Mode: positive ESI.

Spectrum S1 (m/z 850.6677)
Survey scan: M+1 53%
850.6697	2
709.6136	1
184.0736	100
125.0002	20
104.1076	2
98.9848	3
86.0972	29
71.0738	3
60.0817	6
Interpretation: Fragments: 184.0736 C5H15NO4P+, 125.0002 C2H6O4P+, 86.0972 C5H12N+. [M+H]+ of PC O-42:5, C50H92NO7P (rule-based lipid annotation). Retention 420 s. CE 40.

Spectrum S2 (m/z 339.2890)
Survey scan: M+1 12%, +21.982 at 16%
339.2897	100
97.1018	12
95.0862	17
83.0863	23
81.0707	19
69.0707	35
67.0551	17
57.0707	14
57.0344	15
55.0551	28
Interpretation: Assigned ions: 83.0863 C6H11+, 81.0707 C6H9+, 69.0707 C5H9+, 55.0551 C4H7+. Ion formula C21H39O3+; adduct and structure open. Likely class: Glycerolipids. Possibly formed in the source. Confidence 1.00. Retention 420 s. CE 40.

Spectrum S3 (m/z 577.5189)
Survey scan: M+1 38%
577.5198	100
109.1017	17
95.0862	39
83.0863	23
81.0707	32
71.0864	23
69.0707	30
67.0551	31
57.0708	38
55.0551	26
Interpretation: Fragments: 95.0862 C7H11+, 81.0707 C6H9+, 57.0708 C4H9+. Ion formula C37H69O4+; adduct and structure open. Likely class: Glycerolipids. Confidence 1.00. Retention 421 s. CE 40.

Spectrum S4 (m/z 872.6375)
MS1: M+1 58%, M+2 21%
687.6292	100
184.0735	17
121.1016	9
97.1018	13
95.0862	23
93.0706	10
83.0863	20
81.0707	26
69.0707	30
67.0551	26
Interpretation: Fragments are those of a phosphatidylserine. Mass fits PS 42:2, C48H90NO10P, as [M+H]+. Retention 421 s. CE 40.

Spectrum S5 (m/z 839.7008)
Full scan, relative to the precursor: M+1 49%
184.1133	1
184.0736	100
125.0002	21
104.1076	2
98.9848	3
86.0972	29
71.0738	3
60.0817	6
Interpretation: Assigned ions: 184.0736 C5H15NO4P+, 86.0972 C5H12N+. SM 44:3;O2, C49H95N2O6P, [M+H]+; sphingomyelin by its class-specific fragments. Retention 421 s. CE 40.

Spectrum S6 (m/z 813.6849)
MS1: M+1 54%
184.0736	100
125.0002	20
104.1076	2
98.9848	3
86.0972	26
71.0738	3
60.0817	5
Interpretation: Main product ions: 184.0736 C5H15NO4P+, 125.0002 C2H6O4P+, 86.0972 C5H12N+, 60.0817 C3H10N+. [M+H]+ of SM 42:2;O2, C47H93N2O6P (rule-based lipid annotation). Retention 422 s. CE 40.

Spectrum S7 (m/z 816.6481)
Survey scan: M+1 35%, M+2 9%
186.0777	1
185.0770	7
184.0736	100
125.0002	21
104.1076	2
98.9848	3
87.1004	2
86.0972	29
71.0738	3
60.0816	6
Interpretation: Assigned ions: 184.0736 C5H15NO4P+, 125.0002 C2H6O4P+, 86.0972 C5H12N+, 60.0816 C3H10N+. phosphatidylcholine; PC 38:1; C46H90NO8P; [M+H]+. Retention 422 s. CE 40.

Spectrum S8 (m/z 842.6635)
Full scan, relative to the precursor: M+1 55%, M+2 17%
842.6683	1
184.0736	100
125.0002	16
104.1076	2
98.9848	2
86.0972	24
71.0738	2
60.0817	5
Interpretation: Assigned ions: 184.0736 C5H15NO4P+, 125.0002 C2H6O4P+, 86.0972 C5H12N+, 60.0817 C3H10N+. Level 3: PC 40:2 | C48H92NO8P | [M+H]+. Retention 423 s. CE 40.

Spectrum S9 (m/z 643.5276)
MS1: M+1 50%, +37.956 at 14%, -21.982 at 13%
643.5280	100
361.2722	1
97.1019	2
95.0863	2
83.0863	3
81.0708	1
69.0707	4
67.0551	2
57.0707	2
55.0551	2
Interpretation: Fragment formulas: 83.0863 C6H11+, 69.0707 C5H9+. Best ion formula, uncertain: C39H72NaO5+. Retention 423 s. CE 40.

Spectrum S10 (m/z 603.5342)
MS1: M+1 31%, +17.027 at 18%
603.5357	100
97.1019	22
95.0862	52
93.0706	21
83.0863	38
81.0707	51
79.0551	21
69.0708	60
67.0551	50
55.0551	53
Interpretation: Fragment formulas: 95.0862 C7H11+, 81.0707 C6H9+, 69.0708 C5H9+, 55.0551 C4H7+. Ion C39H71O4+, likely [M+H-H2O]+ of C39H72O5; structure open. Likely class: Glycerolipids. Confidence 0.95. Retention 423 s. CE 40.

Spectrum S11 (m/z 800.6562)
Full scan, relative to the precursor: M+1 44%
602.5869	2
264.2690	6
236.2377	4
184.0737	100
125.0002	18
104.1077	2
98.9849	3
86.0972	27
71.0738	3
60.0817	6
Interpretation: Main product ions: 184.0737 C5H15NO4P+, 125.0002 C2H6O4P+, 86.0972 C5H12N+, 60.0817 C3H10N+. Level 3: PC O-38:2 | C46H90NO7P | [M+H]+. Retention 423 s. CE 40.

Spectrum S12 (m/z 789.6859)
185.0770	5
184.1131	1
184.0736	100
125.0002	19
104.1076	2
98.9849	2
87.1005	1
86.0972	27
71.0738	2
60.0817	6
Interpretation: Peaks explained: 184.0736 C5H15NO4P+, 125.0002 C2H6O4P+, 86.0972 C5H12N+, 60.0817 C3H10N+. Ion C45H94N2O6P+, likely [M+H]+ of C45H93N2O6P; structure open. Likely class: Sphingolipids. Confidence 0.96. Retention 424 s. CE 40.

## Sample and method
Source: Homo sapiens; Rickettsia parkeri
Instrument: Thermo Q Exactive HF hybrid Orbitrap
Time: 4 days
Material: A549 cells
Treatment: Rickettsia parkeri infection
Strain: A549
Project: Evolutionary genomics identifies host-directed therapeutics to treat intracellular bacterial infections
